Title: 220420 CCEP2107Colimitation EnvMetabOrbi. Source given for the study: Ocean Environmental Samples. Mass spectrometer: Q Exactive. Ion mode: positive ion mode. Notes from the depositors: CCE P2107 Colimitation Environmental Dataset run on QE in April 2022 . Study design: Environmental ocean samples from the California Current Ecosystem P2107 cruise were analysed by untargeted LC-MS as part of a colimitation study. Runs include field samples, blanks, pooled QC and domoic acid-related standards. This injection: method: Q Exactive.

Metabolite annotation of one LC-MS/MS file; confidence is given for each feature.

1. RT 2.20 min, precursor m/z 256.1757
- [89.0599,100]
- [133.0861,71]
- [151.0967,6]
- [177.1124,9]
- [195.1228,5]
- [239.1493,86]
Fragments: 239.1493 C10H23O6+, 195.1228 C8H19O5+, 177.1124 C8H17O4+, 151.0967 C6H15O4+, 133.0861 C6H13O3+, 89.0599 C4H9O2+. [M+NH4]+ of C10H22O6: pentaethylene glycol, OCCOCCOCCOCCOCCO. Likely class: Organooxygen compounds. (p = 0.91).
Chance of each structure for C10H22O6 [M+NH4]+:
pentaethylene glycol, OCCOCCOCCOCCOCCO: 0.91
not listed: 0.09

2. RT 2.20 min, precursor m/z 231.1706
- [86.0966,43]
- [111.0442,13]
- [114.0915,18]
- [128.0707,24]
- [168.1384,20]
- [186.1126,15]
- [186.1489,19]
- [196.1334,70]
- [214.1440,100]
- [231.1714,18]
Fragment formulas: 214.1440 C11H20NO3+, 196.1334 C11H18NO2+, 86.0966 C5H12N+. C11H23N2O3+; most likely C11H22N2O3 as [M+H]+. No structure assigned. Likely class: Fatty Acyls. (p = 0.71).
Chance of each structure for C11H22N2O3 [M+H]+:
NC(=O)CCCCC(=O)NCCCCCO (in silico): 0.14
not listed: 0.86

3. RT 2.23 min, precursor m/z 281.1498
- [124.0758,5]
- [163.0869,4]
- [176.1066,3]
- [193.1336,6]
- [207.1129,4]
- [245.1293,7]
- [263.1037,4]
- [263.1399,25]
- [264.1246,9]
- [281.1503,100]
Assigned ions: 263.1399 C14H19N2O3+, 245.1293 C14H17N2O2+, 193.1336 C11H17N2O+. The ion is C14H21N2O4+. (p = 0.91)

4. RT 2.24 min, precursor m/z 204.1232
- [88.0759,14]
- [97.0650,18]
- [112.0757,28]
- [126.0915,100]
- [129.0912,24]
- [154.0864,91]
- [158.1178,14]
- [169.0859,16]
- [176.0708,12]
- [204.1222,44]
Fragments: 169.0859 C9H13O3+, 158.1178 C8H16NO2+, 154.0864 C8H12NO2+, 129.0912 C7H13O2+, 97.0650 C6H9O+. The ion is C9H18NO4+. (p = 1.00)

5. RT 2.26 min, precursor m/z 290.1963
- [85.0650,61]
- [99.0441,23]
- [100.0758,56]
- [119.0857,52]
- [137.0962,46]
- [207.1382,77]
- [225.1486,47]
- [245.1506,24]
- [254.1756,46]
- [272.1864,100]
Fragments: 272.1864 C14H26NO4+, 225.1486 C13H21O3+, 207.1382 C13H19O2+, 119.0857 C9H11+, 100.0758 C5H10NO+, 85.0650 C5H9O+. The ion is C14H28NO5+. (p = 0.99)

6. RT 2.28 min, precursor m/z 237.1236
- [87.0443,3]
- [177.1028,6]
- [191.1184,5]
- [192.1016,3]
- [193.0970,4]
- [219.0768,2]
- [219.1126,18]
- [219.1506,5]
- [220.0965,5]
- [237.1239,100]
Main product ions: 219.1126 C12H15N2O2+, 191.1184 C11H15N2O+, 177.1028 C10H13N2O+. The ion is C12H17N2O3+. (p = 1.00)

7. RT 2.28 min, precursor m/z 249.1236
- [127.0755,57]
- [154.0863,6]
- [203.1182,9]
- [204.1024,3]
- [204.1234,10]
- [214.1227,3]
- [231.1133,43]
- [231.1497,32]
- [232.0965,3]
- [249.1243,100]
Peaks explained: 231.1133 C13H15N2O2+, 203.1182 C12H15N2O+, 154.0863 C8H12NO2+, 127.0755 C7H11O2+. The ion is C13H17N2O3+. (p = 0.96).
Chance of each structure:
CC(NCCc1c[nH]c2ccc(O)cc12)C(=O)O as [M+H]+: 0.05
jenamidine B, CC(=CC(C)O)C1=CC(=O)N2CCCC(=O)C2(O)N1 as [M+H-H2O]+: 0.04
Cc1c(CO)c2c(n1C)C(=O)C=C(N(C)C)C2=O as [M+H]+: 0.03
not listed: 0.88

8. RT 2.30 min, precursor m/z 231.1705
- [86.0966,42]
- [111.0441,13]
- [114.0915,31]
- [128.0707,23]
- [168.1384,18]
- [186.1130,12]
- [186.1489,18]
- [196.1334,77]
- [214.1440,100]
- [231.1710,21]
Fragments: 214.1440 C11H20NO3+, 196.1334 C11H18NO2+, 168.1384 C10H18NO+, 128.0707 C6H10NO2+, 114.0915 C6H12NO+, 86.0966 C5H12N+. The ion is C11H23N2O3+. Likely class: Fatty Acyls. (p = 1.00)

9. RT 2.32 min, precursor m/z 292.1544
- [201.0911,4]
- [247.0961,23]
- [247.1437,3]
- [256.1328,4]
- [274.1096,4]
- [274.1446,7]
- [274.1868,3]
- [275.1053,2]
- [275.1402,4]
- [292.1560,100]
Fragments: 274.1446 C16H20NO3+, 256.1328 C16H18NO2+, 247.0961 C14H15O4+, 201.0911 C13H13O2+. The ion is C16H22NO4+. (p = 0.99)

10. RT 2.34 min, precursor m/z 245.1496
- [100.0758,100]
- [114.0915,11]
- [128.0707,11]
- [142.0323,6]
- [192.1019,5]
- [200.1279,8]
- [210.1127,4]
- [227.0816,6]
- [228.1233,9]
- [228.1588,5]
Assigned ions: 128.0707 C6H10NO2+, 114.0915 C6H12NO+, 100.0758 C5H10NO+. The ion is C11H21N2O4+. (p = 1.00)

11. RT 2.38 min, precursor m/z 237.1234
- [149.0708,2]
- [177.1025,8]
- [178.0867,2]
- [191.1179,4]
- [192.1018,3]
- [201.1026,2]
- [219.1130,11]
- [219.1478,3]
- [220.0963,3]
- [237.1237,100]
Fragments: 219.1130 C12H15N2O2+, 191.1179 C11H15N2O+, 177.1025 C10H13N2O+. The ion is C12H17N2O3+. (p = 0.99)

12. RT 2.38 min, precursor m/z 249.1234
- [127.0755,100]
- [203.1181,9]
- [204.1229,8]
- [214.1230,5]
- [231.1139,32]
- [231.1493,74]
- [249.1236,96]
Main product ions: 231.1139 C13H15N2O2+, 203.1181 C12H15N2O+, 127.0755 C7H11O2+. The ion is C13H17N2O3+. (p = 0.96).
Chance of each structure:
CC(NCCc1c[nH]c2ccc(O)cc12)C(=O)O as [M+H]+: 0.05
jenamidine B, CC(=CC(C)O)C1=CC(=O)N2CCCC(=O)C2(O)N1 as [M+H-H2O]+: 0.04
Cc1c(CO)c2c(n1C)C(=O)C=C(N(C)C)C2=O as [M+H]+: 0.03
not listed: 0.88

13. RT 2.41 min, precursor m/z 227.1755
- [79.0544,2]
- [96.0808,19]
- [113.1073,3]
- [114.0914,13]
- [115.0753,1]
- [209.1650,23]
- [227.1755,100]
Peaks explained: 209.1650 C12H21N2O+, 114.0914 C6H12NO+, 113.1073 C6H13N2+, 96.0808 C6H10N+, 79.0544 C6H7+. The ion is C12H23N2O2+. (p = 0.99)

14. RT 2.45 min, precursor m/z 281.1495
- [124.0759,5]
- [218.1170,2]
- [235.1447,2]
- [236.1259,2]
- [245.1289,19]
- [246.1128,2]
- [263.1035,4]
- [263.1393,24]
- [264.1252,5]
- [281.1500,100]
Fragment formulas: 263.1393 C14H19N2O3+, 245.1289 C14H17N2O2+. The ion is C14H21N2O4+. (p = 0.95)

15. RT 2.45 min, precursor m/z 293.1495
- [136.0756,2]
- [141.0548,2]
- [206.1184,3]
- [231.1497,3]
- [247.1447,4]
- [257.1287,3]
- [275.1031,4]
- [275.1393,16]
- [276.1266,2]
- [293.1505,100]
Main product ions: 275.1393 C15H19N2O3+, 257.1287 C15H17N2O2+, 247.1447 C14H19N2O2+, 231.1497 C14H19N2O+. The ion is C15H21N2O4+. (p = 1.00)

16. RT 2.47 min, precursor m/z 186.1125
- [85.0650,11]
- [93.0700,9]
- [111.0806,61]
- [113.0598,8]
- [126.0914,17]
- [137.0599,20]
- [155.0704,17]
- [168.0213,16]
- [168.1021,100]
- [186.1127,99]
Assigned ions: 168.1021 C9H14NO2+, 155.0704 C8H11O3+, 137.0599 C8H9O2+, 126.0914 C7H12NO+, 111.0806 C7H11O+, 85.0650 C5H9O+. The ion is C9H16NO3+. (p = 1.00)

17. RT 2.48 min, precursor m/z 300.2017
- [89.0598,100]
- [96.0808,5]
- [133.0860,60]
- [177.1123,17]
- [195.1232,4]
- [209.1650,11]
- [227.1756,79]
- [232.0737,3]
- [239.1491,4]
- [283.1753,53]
Main product ions: 283.1753 C12H27O7+, 239.1491 C10H23O6+, 133.0860 C6H13O3+, 89.0598 C4H9O2+. [M+NH4]+ of C12H26O7: Hexaethylene glycol, OCCOCCOCCOCCOCCOCCO. Likely class: Organooxygen compounds. (p = 0.91).
Chance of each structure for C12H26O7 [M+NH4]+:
Hexaethylene glycol, OCCOCCOCCOCCOCCOCCO: 0.91
not listed: 0.09

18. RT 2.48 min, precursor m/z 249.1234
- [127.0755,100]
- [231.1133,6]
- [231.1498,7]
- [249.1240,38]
Peaks explained: 231.1133 C13H15N2O2+, 127.0755 C7H11O2+. The ion is C13H17N2O3+. (p = 0.99)

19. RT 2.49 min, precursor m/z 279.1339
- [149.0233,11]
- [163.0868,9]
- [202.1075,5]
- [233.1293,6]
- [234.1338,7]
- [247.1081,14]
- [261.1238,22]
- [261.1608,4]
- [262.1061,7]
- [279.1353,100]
Fragment formulas: 261.1238 C14H17N2O3+, 247.1081 C13H15N2O3+, 233.1293 C13H17N2O2+, 202.1075 C9H16NO4+, 163.0868 C9H11N2O+, 149.0233 C8H5O3+. The ion is C14H19N2O4+. (p = 0.95)

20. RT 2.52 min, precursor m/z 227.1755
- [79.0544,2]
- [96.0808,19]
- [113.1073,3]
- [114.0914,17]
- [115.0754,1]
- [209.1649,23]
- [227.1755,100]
Fragments: 209.1649 C12H21N2O+, 114.0914 C6H12NO+, 113.1073 C6H13N2+, 96.0808 C6H10N+, 79.0544 C6H7+. The ion is C12H23N2O2+. (p = 0.99)

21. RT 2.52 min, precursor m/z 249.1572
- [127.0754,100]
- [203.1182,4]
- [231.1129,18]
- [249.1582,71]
The ion is C12H22N2NaO2+. This ion alone may not settle the call. (p = 0.97)

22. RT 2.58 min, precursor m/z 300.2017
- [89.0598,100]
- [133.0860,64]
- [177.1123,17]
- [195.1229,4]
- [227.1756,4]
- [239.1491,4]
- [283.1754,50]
Fragment formulas: 283.1754 C12H27O7+, 133.0860 C6H13O3+, 89.0598 C4H9O2+. [M+NH4]+ of C12H26O7: Hexaethylene glycol, OCCOCCOCCOCCOCCOCCO. Likely class: Organooxygen compounds. (p = 0.95).
Chance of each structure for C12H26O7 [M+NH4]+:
Hexaethylene glycol, OCCOCCOCCOCCOCCOCCO: 0.95
not listed: 0.05

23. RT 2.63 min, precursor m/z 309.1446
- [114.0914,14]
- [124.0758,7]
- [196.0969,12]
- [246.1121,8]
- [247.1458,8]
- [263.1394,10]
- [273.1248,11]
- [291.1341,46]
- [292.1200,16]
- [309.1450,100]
Fragment formulas: 291.1341 C15H19N2O4+, 196.0969 C10H14NO3+, 114.0914 C6H12NO+. The ion is C15H21N2O5+. (p = 0.97)

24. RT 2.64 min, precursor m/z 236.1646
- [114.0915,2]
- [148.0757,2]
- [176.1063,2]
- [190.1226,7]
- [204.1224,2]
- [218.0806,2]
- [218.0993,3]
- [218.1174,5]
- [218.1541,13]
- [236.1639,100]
Main product ions: 218.1541 C14H20NO+, 190.1226 C12H16NO+. The ion is C14H22NO2+. (p = 0.99)

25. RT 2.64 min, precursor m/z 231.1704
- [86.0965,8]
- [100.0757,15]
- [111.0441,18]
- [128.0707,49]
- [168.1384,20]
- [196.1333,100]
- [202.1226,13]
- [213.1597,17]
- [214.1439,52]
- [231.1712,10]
Assigned ions: 214.1439 C11H20NO3+, 196.1333 C11H18NO2+, 128.0707 C6H10NO2+. The ion is C11H23N2O3+. Likely class: Fatty Acyls. (p = 1.00)

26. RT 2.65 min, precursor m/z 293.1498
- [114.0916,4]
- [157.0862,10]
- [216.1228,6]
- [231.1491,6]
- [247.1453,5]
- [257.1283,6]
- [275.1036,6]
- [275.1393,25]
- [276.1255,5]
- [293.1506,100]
Main product ions: 275.1393 C15H19N2O3+, 157.0862 C8H13O3+. The ion is C15H21N2O4+. (p = 1.00)

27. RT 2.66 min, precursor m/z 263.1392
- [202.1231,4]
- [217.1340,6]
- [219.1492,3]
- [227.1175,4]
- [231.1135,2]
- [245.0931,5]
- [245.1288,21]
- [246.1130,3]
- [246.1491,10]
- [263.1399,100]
Fragments: 245.1288 C14H17N2O2+, 217.1340 C13H17N2O+. The ion is C14H19N2O3+. (p = 0.99)

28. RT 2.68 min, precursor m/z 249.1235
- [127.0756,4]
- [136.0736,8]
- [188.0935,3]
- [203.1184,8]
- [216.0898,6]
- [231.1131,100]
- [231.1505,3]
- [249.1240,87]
Fragment formulas: 231.1131 C13H15N2O2+, 203.1184 C12H15N2O+, 127.0756 C7H11O2+. The ion is C13H17N2O3+. (p = 1.00)

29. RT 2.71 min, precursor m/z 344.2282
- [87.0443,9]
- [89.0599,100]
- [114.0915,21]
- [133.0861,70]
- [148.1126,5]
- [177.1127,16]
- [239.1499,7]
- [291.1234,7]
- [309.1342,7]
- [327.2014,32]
Fragments: 327.2014 C14H31O8+, 239.1499 C10H23O6+, 177.1127 C8H17O4+, 133.0861 C6H13O3+, 89.0599 C4H9O2+, 87.0443 C4H7O2+. The ion is C14H34NO8+. (p = 1.00)

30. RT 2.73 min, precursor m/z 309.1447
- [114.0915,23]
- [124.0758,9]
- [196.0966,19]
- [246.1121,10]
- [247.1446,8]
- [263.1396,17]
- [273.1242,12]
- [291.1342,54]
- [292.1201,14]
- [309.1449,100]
Fragment formulas: 291.1342 C15H19N2O4+, 263.1396 C14H19N2O3+, 196.0966 C10H14NO3+, 114.0915 C6H12NO+. The ion is C15H21N2O5+. (p = 0.99)

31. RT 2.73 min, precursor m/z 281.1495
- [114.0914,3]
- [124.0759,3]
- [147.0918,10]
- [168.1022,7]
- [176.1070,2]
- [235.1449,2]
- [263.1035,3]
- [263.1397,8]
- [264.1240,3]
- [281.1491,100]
Peaks explained: 263.1397 C14H19N2O3+, 168.1022 C9H14NO2+, 147.0918 C9H11N2+, 124.0759 C7H10NO+. The ion is C14H21N2O4+. (p = 0.94)

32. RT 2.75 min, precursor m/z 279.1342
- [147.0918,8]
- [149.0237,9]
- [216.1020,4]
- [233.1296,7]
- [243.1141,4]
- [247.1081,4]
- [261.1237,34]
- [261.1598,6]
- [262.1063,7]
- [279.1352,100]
Assigned ions: 261.1237 C14H17N2O3+, 247.1081 C13H15N2O3+, 233.1296 C13H17N2O2+, 216.1020 C13H14NO2+, 149.0237 C8H5O3+, 147.0918 C9H11N2+. C14H19N2O4+; most likely C14H18N2O4 as [M+H]+. No structure assigned. (p = 0.78)

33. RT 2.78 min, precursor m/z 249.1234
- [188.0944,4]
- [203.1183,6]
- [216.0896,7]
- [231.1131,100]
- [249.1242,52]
Fragments: 231.1131 C13H15N2O2+, 203.1183 C12H15N2O+. C13H17N2O3+; most likely C13H16N2O3 as [M+H]+. No structure assigned. (p = 0.74).
Chance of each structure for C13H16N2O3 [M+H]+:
CC1=C(N2CC2)C(=O)C(CCO)=C(N2CC2)C1=O: 0.07
Cc1c(CO)c2c(n1C)C(=O)C=C(N(C)C)C2=O: 0.07
not listed: 0.86

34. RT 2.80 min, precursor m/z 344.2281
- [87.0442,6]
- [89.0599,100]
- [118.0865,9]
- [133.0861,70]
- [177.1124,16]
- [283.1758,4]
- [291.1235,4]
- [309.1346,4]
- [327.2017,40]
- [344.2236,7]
Main product ions: 327.2017 C14H31O8+, 283.1758 C12H27O7+, 177.1124 C8H17O4+, 133.0861 C6H13O3+, 89.0599 C4H9O2+, 87.0442 C4H7O2+. The ion is C14H34NO8+. Likely class: Organooxygen compounds. (p = 1.00)

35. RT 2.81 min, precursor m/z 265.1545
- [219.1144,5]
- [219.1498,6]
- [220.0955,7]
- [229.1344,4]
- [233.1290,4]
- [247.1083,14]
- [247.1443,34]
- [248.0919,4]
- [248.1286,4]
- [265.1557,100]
Assigned ions: 247.1443 C14H19N2O2+, 219.1498 C13H19N2O+. The ion is C14H21N2O3+. (p = 0.99)

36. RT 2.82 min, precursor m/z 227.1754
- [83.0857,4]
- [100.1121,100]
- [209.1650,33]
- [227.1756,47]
Fragment formulas: 209.1650 C12H21N2O+, 100.1121 C6H14N+. The ion is C12H23N2O2+. (p = 1.00)

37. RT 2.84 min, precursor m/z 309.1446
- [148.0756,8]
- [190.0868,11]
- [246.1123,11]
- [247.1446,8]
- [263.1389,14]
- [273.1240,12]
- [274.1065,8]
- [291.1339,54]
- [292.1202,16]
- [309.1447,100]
Main product ions: 291.1339 C15H19N2O4+, 263.1389 C14H19N2O3+. The ion is C15H21N2O5+. (p = 0.99)

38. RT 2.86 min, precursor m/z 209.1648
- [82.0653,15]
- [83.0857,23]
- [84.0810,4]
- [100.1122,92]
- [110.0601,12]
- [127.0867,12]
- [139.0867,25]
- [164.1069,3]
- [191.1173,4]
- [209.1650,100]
Fragments: 139.0867 C7H11N2O+, 100.1122 C6H14N+, 83.0857 C6H11+, 82.0653 C5H8N+. The ion is C12H21N2O+. (p = 1.00)
